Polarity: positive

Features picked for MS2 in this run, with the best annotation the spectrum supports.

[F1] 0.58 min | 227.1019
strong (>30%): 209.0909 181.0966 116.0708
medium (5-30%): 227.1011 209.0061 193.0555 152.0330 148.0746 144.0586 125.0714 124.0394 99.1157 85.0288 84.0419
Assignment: Likely formula C10H14N2O4 ([M+H]+, ion C10H15N2O4+).
Assigned peaks: 227.1011: C10H15N2O4+ precursor | 209.0909: C10H13N2O3+ loss of H2O | 181.0966: C9H13N2O2+ loss of CH2O2 | 152.0330: C7H6NO3+ loss of C3H9NO | 148.0746: C9H10NO+ loss of CH5NO3 | 125.0714: C6H9N2O+ | 124.0394: C6H6NO2+ | 116.0708: C5H10NO2+ | 99.1157: C7H15+ | 85.0288: C4H5O2+

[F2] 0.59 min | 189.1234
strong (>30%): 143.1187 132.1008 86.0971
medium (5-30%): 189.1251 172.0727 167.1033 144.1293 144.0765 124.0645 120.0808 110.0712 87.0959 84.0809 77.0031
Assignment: Likely formula C8H16N2O3 ([M+H]+, ion C8H17N2O3+). Likely class: Carboxylic acids and derivatives.
Structure candidates for C8H16N2O3 [M+H]+, most likely first: Gly-Ile, CCC(C)C(NC(=O)CN)C(=O)O, p=15% | Gly-Leu, CC(C)CC(NC(=O)CN)C(=O)O, p=12% | none of these, p=73%
Assigned peaks: 189.1251: C8H17N2O3+ precursor | 143.1187: C7H15N2O+ loss of CH2O2 | 132.1008: C6H14NO2+ loss of C2H3NO | 86.0971: C5H12N+ | 84.0809: C5H10N+

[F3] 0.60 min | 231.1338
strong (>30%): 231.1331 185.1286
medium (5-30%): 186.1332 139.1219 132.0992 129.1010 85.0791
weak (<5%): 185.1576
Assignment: Likely formula C10H18N2O4 ([M+H]+, ion C10H19N2O4+).
Structure candidates for C10H18N2O4 [M+H]+, most likely first: CC(C)C(NN1CCCC1C(=O)O)C(=O)O, p=10% | none of these, p=90%
Assigned peaks: 231.1331: C10H19N2O4+ precursor | 185.1286: C9H17N2O2+ loss of CH2O2 | 139.1219: C8H15N2+ loss of C2H4O4 | 129.1010: C6H13N2O+

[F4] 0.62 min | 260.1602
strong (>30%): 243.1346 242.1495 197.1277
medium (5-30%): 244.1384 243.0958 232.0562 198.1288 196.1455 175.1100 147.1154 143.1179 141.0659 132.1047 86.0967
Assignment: Likely formula C11H21N3O4 ([M+H]+, ion C11H22N3O4+). Likely class: Carboxylic acids and derivatives.
Assigned peaks: 243.1346: C11H19N2O4+ loss of NH3 | 242.1495: C11H20N3O3+ loss of H2O | 197.1277: C10H17N2O2+ loss of CH5NO2 | 196.1455: C10H18N3O+ loss of CH2O2 + H2O | 175.1100: C10H13N3+• | 143.1179: C7H15N2O+ | 141.0659: C6H9N2O2+ | 86.0967: C5H12N+

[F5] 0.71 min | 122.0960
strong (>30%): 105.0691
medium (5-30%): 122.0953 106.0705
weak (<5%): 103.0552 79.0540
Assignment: Composition C8H12N+; not identified further.
Assigned peaks: 122.0953: C8H12N+ precursor | 105.0691: C8H9+ loss of NH3 | 79.0540: C6H7+ loss of C2H5N

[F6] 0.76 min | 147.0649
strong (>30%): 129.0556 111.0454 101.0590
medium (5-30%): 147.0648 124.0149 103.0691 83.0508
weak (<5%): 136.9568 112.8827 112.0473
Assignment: Composition C6H11O4+; not identified further. This ion alone may not settle the call.
Assigned peaks: 147.0648: C6H11O4+ precursor | 101.0590: C5H9O2+ loss of CH2O2

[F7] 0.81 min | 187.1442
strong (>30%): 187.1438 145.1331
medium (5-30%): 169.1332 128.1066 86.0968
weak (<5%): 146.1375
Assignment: [M+H]+ of C9H18N2O2: N-(5-acetamidopentyl)acetamide, CC(=O)NCCCCCNC(C)=O. Likely class: Carboxylic acids and derivatives.
Structure candidates for C9H18N2O2 [M+H]+, most likely first: N-(5-acetamidopentyl)acetamide, CC(=O)NCCCCCNC(C)=O, p=97% | none of these, p=3%
Assigned peaks: 187.1438: C9H19N2O2+ precursor | 169.1332: C9H17N2O+ loss of H2O | 145.1331: C7H17N2O+ loss of C2H2O | 128.1066: C7H14NO+ (piece *CCCCCNC(C)=O) | 86.0968: C5H12N+

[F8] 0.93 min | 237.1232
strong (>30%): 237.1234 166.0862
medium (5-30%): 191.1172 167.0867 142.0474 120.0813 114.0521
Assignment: Likely formula C12H16N2O3 ([M+H]+, ion C12H17N2O3+).
Structure candidates for C12H16N2O3 [M+H]+, most likely first: Ala-phe, CC(N)C(=O)NC(Cc1ccccc1)C(=O)O, p=28% | none of these, p=72%
Assigned peaks: 237.1234: C12H17N2O3+ precursor | 191.1172: C11H15N2O+ loss of CH2O2 | 166.0862: C9H12NO2+ loss of C3H5NO | 120.0813: C8H10N+

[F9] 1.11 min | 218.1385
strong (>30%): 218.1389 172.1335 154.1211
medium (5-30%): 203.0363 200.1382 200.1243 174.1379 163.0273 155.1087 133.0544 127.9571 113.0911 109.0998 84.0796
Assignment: Composition C10H20NO4+; not identified further.
Assigned peaks: 218.1389: C10H20NO4+ precursor | 172.1335: C9H18NO2+ loss of CH2O2 | 84.0796: C5H10N+

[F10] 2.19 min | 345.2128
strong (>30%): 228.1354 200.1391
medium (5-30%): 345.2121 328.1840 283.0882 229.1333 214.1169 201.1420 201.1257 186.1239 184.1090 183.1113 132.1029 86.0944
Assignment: Tentative composition C15H29N4O5+.
Structure candidates for C15H28N4O5 [M+H]+, most likely first: Asn-Ile-Val, CCC(C)C(NC(=O)C(N)CC(N)=O)C(=O)NC(C(=O)O)C(C)C, p=19% | Leu-Asn-Val, CC(C)CC(N)C(=O)NC(CC(N)=O)C(=O)NC(C(=O)O)C(C)C, p=10% | Asn-Leu-Val, CC(C)CC(NC(=O)C(N)CC(N)=O)C(=O)NC(C(=O)O)C(C)C, p=6% | none of these, p=65%
Assigned peaks: 345.2121: C15H29N4O5+ precursor | 328.1840: C15H26N3O5+ loss of NH3 | 229.1333: C14H17N2O+ | 214.1169: C9H16N3O3+ | 200.1391: C9H18N3O2+ | 186.1239: C8H16N3O2+ | 183.1113: C9H15N2O2+

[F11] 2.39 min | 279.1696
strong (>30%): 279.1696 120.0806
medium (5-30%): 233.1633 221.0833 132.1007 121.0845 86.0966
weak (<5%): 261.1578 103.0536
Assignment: C15H22N2O3, [M+H]+: H-Phe-Leu-OH or an isomer (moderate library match). C(C)(C)CC(NC(=O)C(N)Cc1ccccc1)C(=O)O Could also be Phenylalanylisoleucine (CCC(C)C(NC(=O)C(N)Cc1ccccc1)C(=O)O).
Assigned peaks: 279.1696: C15H23N2O3+ precursor | 233.1633: C14H21N2O+ loss of CH2O2 | 132.1007: C6H14NO2+ | 120.0806: C8H10N+ | 103.0536: C8H7+ | 86.0966: C5H12N+

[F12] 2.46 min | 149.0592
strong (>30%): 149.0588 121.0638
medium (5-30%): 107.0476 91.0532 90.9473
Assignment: Composition C9H9O2+; not identified further.
Structure candidates for C9H10O3 [M+H-H2O]+, most likely first: 3-(2-hydroxyphenyl)propanoate, O=C(O)CCc1ccccc1O, p=30% | none of these, p=70%
Assigned peaks: 149.0588: C9H9O2+ precursor | 121.0638: C8H9O+ loss of CO | 91.0532: C7H7+ loss of C2H2O2

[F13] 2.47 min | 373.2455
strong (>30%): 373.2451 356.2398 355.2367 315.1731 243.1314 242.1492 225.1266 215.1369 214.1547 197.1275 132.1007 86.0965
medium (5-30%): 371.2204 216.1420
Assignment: Likely formula C17H32N4O5 ([M+H]+, ion C17H33N4O5+).
Structure candidates for C17H32N4O5 [M+H]+, most likely first: Gln-Leu-Leu, CC(C)CC(NC(=O)C(CC(C)C)NC(=O)C(N)CCC(N)=O)C(=O)O, p=6% | Gln-Ile-Leu, CCC(C)C(NC(=O)C(N)CCC(N)=O)C(=O)NC(CC(C)C)C(=O)O, p=4% | Gln-Leu-Ile, CCC(C)C(NC(=O)C(CC(C)C)NC(=O)C(N)CCC(N)=O)C(=O)O, p=3% | none of these, p=87%
Assigned peaks: 373.2451: C17H33N4O5+ precursor | 242.1492: C11H20N3O3+ | 214.1547: C10H20N3O2+ | 197.1275: C10H17N2O2+ | 86.0965: C5H12N+

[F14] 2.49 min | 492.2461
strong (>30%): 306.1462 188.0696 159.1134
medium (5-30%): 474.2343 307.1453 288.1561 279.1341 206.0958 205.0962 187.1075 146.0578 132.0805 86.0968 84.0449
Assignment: Likely formula C23H33N5O7 ([M+H]+, ion C23H34N5O7+).
Structure candidates for C23H33N5O7 [M+H]+, most likely first: CC(C)C(NC(=O)C(N)CO)C(=O)NC(C(=O)NC(Cc1c[nH]c2ccccc12)C(=O)O)C(C)O (in silico), p=18% | none of these, p=82%
Assigned peaks: 474.2343: C23H32N5O6+ loss of H2O | 288.1561: C12H22N3O5+ | 279.1341: C14H19N2O4+ | 206.0958: C15H12N+ | 205.0962: C11H13N2O2+ | 188.0696: C11H10NO2+ | 187.1075: C8H15N2O3+ | 159.1134: C7H15N2O2+ | 132.0805: C9H10N+ | 86.0968: C5H12N+ | 84.0449: C4H6NO+

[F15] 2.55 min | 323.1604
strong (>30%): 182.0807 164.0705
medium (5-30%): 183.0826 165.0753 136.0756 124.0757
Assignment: Tentative composition C16H23N2O5+.
Assigned peaks: 182.0807: C9H12NO3+ | 164.0705: C9H10NO2+ | 136.0756: C8H10NO+ | 124.0757: C7H10NO+

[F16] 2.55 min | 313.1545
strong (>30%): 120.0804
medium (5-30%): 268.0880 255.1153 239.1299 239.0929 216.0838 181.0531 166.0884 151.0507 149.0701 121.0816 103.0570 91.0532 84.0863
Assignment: Likely formula C18H20N2O3 ([M+H]+, ion C18H21N2O3+).
Structure candidates for C18H20N2O3 [M+H]+, most likely first: Phe-Phe, NC(Cc1ccccc1)C(=O)NC(Cc1ccccc1)C(=O)O, p=26% | Cc1ccc(NC(=O)NC(Cc2ccccc2)C(=O)O)cc1C, p=3% | none of these, p=71%
Assigned peaks: 239.1299: C16H17NO+• | 239.0929: C15H13NO2+• | 181.0531: C12H7NO+• | 151.0507: C7H7N2O2+ | 149.0701: C8H9N2O+ | 120.0804: C8H10N+ | 91.0532: C7H7+

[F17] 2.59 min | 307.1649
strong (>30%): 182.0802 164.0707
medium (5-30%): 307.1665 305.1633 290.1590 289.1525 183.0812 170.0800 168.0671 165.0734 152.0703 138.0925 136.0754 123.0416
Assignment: Composition C16H23N2O4+; not identified further.
Assigned peaks: 289.1525: C16H21N2O3+ loss of H2O | 182.0802: C9H12NO3+ | 170.0800: C8H12NO3+ | 164.0707: C9H10NO2+ | 152.0703: C8H10NO2+ | 136.0754: C8H10NO+

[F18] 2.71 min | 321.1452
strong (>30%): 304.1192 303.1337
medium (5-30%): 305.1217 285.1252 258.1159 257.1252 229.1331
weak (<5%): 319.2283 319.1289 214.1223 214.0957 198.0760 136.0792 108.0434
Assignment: Composition C16H21N2O5+; not identified further.
Assigned peaks: 304.1192: C16H18NO5+ loss of NH3 | 303.1337: C16H19N2O4+ loss of H2O | 257.1252: C12H19NO5+• | 229.1331: C14H17N2O+ loss of C2H4O4 | 214.1223: C14H16NO+ | 198.0760: C9H12NO4+ | 108.0434: C6H6NO+

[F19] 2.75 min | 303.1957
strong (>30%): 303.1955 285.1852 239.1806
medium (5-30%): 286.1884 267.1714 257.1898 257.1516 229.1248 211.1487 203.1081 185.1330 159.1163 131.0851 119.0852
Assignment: Composition C19H27O3+; not identified further.
Assigned peaks: 303.1955: C19H27O3+ precursor | 285.1852: C19H25O2+ loss of H2O | 257.1898: C18H25O+ loss of CH2O2 | 257.1516: C17H21O2+ loss of C2H6O | 239.1806: C18H23+ loss of CH2O2 + H2O | 211.1487: C16H19+ loss of C3H8O3 | 185.1330: C14H17+ | 159.1163: C12H15+ | 131.0851: C10H11+ | 119.0852: C9H11+

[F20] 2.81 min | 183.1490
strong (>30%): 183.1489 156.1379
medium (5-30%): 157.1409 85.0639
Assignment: Likely formula C10H18N2O ([M+H]+, ion C10H19N2O+).
Assigned peaks: 183.1489: C10H19N2O+ precursor | 156.1379: C9H18NO+ loss of HCN | 85.0639: C5H9O+ loss of C5H10N2

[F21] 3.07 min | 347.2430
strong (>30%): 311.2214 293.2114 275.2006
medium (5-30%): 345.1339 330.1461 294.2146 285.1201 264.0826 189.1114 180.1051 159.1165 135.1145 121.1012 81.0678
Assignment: Likely formula C18H34O6 ([M+H]+, ion C18H35O6+).
Structure candidates for C18H34O6 [M+H]+, most likely first: Phloionic acid, O=C(O)CCCCCCCC(O)C(O)CCCCCCCC(=O)O, p=39% | CCCCCC(O)C(O)C1OC1C(O)CCCCCCCC(=O)O, p=3% | 13-(2,3-dihydroxycyclopentyl)-6,7-dihydroxytridecanoic acid, O=C(O)CCCCC(O)C(O)CCCCCCC1CCC(O)C1O, p=3% | none of these, p=55%
Assigned peaks: 311.2214: C18H31O4+ loss of 2 H2O | 293.2114: C18H29O3+ loss of 3 H2O | 275.2006: C18H27O2+ loss of H8O4 | 189.1114: C9H17O4+ | 159.1165: C12H15+ | 121.1012: C9H13+

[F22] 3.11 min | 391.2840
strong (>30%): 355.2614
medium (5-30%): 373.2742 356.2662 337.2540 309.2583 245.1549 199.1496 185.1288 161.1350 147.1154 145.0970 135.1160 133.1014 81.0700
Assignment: Composition C24H39O4+; not identified further.
Assigned peaks: 373.2742: C24H37O3+ loss of H2O | 355.2614: C24H35O2+ loss of 2 H2O | 337.2540: C24H33O+ loss of 3 H2O | 309.2583: C23H33+ loss of CH6O4 | 245.1549: C16H21O2+ | 135.1160: C10H15+ | 133.1014: C10H13+ | 81.0700: C6H9+

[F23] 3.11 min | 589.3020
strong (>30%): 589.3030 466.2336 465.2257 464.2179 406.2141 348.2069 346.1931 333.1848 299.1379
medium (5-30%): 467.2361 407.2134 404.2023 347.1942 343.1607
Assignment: Likely formula C33H40N4O6 ([M+H]+, ion C33H41N4O6+).
Assigned peaks: 589.3030: C33H41N4O6+ precursor | 466.2336: C26H32N3O5+ | 465.2257: C28H33O6+ | 464.2179: C26H30N3O5+ | 407.2134: C28H27N2O+ | 404.2023: C20H28N4O5+• | 348.2069: C22H26N3O+ | 343.1607: C14H23N4O6+ | 333.1848: C23H25O2+ | 299.1379: C17H19N2O3+

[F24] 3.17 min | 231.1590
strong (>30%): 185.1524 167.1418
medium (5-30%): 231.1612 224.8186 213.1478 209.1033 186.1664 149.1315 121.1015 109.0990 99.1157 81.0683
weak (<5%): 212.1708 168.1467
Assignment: Likely formula C12H22O4 ([M+H]+, ion C12H23O4+).
Assigned peaks: 231.1612: C12H23O4+ precursor | 213.1478: C12H21O3+ loss of H2O | 185.1524: C11H21O2+ loss of CH2O2 | 167.1418: C11H19O+ loss of CH2O2 + H2O | 149.1315: C11H17+ loss of CH6O4 | 121.1015: C9H13+ | 99.1157: C7H15+

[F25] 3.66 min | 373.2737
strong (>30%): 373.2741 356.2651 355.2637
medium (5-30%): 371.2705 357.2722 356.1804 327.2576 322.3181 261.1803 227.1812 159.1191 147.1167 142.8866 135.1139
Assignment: Composition C24H37O3+; not identified further.
Assigned peaks: 355.2637: C24H35O2+ loss of H2O | 147.1167: C11H15+

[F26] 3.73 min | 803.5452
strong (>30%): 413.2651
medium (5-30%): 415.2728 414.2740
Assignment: Composition C48H76NaO8+; not identified further.

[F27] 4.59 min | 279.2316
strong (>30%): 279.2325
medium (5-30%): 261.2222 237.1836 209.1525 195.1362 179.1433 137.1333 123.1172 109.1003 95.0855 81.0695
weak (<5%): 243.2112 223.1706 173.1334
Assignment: Composition C18H31O2+; not identified further.
Assigned peaks: 279.2325: C18H31O2+ precursor | 261.2222: C18H29O+ loss of H2O | 243.2112: C18H27+ loss of 2 H2O | 237.1836: C15H25O2+ loss of C3H6 | 209.1525: C13H21O2+ loss of C5H10 | 179.1433: C12H19O+ | 137.1333: C10H17+ | 123.1172: C9H15+ | 109.1003: C8H13+ | 95.0855: C7H11+ | 81.0695: C6H9+

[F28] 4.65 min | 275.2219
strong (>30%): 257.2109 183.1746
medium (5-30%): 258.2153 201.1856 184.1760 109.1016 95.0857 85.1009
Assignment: [M+H]+ of MG 12:0, C15H30O4.
Assigned peaks: 257.2109: C15H29O3+ loss of H2O | 201.1856: C12H25O2+ loss of C3H6O2 | 183.1746: C12H23O+ loss of C3H8O3 | 109.1016: C8H13+ | 95.0857: C7H11+ | 85.1009: C6H13+

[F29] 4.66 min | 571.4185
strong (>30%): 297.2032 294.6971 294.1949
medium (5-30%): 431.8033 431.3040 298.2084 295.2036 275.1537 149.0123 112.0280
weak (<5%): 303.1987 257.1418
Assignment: Composition C30H60NaO8+; not identified further.
Assigned peaks: 297.2032: C15H30NaO4+

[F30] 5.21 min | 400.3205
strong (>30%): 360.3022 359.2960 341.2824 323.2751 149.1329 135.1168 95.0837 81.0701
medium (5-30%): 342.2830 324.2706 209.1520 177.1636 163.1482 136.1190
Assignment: Composition C26H42NO2+; not identified further.
Assigned peaks: 359.2960: C24H39O2+ loss of C2H3N | 341.2824: C24H37O+ loss of C2H5NO | 209.1520: C13H21O2+ | 177.1636: C13H21+ | 163.1482: C12H19+ | 149.1329: C11H17+ | 135.1168: C10H15+ | 81.0701: C6H9+

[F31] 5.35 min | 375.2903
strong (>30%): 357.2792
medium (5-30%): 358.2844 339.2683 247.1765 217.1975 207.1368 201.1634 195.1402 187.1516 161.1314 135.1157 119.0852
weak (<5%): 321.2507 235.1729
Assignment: Composition C24H39O3+; not identified further.
Assigned peaks: 357.2792: C24H37O2+ loss of H2O | 339.2683: C24H35O+ loss of 2 H2O | 207.1368: C13H19O2+ | 201.1634: C15H21+ | 161.1314: C12H17+ | 135.1157: C10H15+ | 119.0852: C9H11+
